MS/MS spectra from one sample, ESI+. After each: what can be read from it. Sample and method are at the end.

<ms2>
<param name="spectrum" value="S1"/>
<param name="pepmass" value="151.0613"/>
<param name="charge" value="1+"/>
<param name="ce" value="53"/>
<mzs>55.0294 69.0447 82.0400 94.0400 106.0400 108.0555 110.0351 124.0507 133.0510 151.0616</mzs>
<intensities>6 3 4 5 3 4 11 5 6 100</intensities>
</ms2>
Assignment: Composition C6H7N4O+; not identified further. Class: Imidazopyrimidines. Retention time: 27.2 min.
Annotated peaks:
  55.0294 C2H3N2+ loss of C4H4N2O
  69.0447 C3H5N2+ loss of C3H2N2O
  82.0400 C3H4N3+ loss of C3H3NO
  94.0400 C4H4N3+ loss of C2H3NO
  106.0400 C5H4N3+ loss of CH3NO
  108.0555 C5H6N3+ loss of HNCO
  110.0351 C4H4N3O+ loss of C2H3N
  124.0507 C5H6N3O+ loss of HCN
  133.0510 C6H5N4+ loss of H2O
  151.0616 C6H7N4O+ precursor

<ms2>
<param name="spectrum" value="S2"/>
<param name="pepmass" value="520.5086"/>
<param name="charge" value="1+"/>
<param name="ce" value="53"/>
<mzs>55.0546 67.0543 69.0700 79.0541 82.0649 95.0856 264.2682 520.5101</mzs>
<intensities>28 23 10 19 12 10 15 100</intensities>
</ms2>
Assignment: Level 3: Cer 18:1;O2/16:0 | C34H67NO3 | [M+H-H2O]+. Retention time: 27.2 min.
Annotated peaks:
  55.0546 C4H7+
  67.0543 C5H7+
  69.0700 C5H9+
  79.0541 C6H7+
  82.0649 C5H8N+
  95.0856 C7H11+
  264.2682 C18H34N+
  520.5101 C34H66NO2+ precursor

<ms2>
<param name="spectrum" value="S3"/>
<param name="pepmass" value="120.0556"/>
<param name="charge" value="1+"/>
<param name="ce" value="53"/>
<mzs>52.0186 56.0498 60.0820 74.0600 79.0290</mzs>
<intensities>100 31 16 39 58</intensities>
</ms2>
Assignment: Composition C6H6N3+; not identified further. Retention time: 27.3 min.
Annotated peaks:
  52.0186 C3H2N+ loss of C3H4N2
  79.0290 C4H3N2+ loss of C2H3N

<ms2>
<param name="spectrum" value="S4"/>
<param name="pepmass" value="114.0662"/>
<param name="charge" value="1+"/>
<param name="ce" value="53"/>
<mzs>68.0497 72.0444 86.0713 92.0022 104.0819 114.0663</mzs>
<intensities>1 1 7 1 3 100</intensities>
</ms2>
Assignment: Composition C4H8N3O+; not identified further. Retention time: 27.3 min.
Candidates, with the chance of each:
  Creatinine, Cn1cc(O)nc1N as [M+H]+ (0.14)
  Creatine, CN(CC(=O)O)C(=N)N as [M+H-H2O]+ (0.12)
  not listed (0.74)
Annotated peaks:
  72.0444 C3H6NO+ loss of CH2N2
  86.0713 C3H8N3+ loss of CO
  114.0663 C4H8N3O+ precursor

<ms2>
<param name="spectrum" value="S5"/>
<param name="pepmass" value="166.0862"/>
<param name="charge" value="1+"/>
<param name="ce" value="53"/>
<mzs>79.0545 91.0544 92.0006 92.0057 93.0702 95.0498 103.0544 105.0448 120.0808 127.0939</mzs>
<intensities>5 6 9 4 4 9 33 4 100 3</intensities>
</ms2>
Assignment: C9H11NO2, seen as [M+H]+. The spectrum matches Phenylalanine, NC(Cc1ccccc1)C(=O)O (MSI level 2). Class: Organic acids and derivatives > Carboxylic acids and derivatives. Retention time: 27.4 min.
Annotated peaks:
  79.0545 C6H7+ loss of C3H5NO2
  91.0544 C7H7+ benzyl/tropylium
  93.0702 C7H9+ loss of C2H3NO2
  95.0498 C6H7O+ loss of C3H5NO
  103.0544 C8H7+ loss of CH5NO2
  120.0808 C8H10N+ phenylalanine immonium

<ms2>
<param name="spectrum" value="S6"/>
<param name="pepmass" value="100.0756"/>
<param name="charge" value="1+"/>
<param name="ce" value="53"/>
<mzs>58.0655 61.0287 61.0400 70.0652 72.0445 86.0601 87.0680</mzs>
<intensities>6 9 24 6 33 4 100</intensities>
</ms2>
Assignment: Composition C5H10NO+; not identified further. Retention time: 27.4 min.
Annotated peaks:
  58.0655 C3H8N+ loss of C2H2O
  70.0652 C4H8N+ loss of CH2O
  72.0445 C3H6NO+ loss of C2H4

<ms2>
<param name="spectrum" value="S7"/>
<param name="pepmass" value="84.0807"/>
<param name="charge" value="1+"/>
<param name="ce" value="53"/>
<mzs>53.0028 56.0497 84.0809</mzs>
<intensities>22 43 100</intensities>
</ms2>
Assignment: Composition C5H10N+; not identified further. May be an in-source fragment. Retention time: 27.4 min.
Annotated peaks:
  56.0497 C3H6N+ loss of C2H4
  84.0809 C5H10N+ precursor

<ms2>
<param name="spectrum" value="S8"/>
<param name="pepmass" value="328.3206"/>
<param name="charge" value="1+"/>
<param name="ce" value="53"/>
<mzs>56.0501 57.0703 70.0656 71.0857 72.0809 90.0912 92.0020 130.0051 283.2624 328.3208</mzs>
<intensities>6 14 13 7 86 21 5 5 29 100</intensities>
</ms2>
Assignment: C20H42NO2+; most likely C20H41NO2 as [M+H]+. No structure assigned. Class: Fatty Acyls. Retention time: 27.4 min.
Candidates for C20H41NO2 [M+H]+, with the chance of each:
  2-(dimethylamino)ethyl hexadecanoate, CCCCCCCCCCCCCCCC(=O)OCCN(C)C (0.16)
  1-(dimethylamino)ethyl hexadecanoate, CCCCCCCCCCCCCCCC(=O)OC(C)N(C)C (0.09)
  not listed (0.75)
Annotated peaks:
  56.0501 C3H6N+
  57.0703 C4H9+
  70.0656 C4H8N+
  71.0857 C5H11+
  72.0809 C4H10N+
  90.0912 C4H12NO+
  328.3208 C20H42NO2+ precursor

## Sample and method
Mass spectrometer: Thermo Q Exactive Orbitrap
Study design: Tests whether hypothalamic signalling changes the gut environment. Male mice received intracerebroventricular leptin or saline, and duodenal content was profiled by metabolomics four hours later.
Sample metadata: run type: pooled QC; treatment group: Quality Control; material: Duodenum; sample source: Quality Control; chromatography: HILIC; Merck SeQuant ZIC-HILIC (150 x 2.1 mm, 5 µm)
Dataset: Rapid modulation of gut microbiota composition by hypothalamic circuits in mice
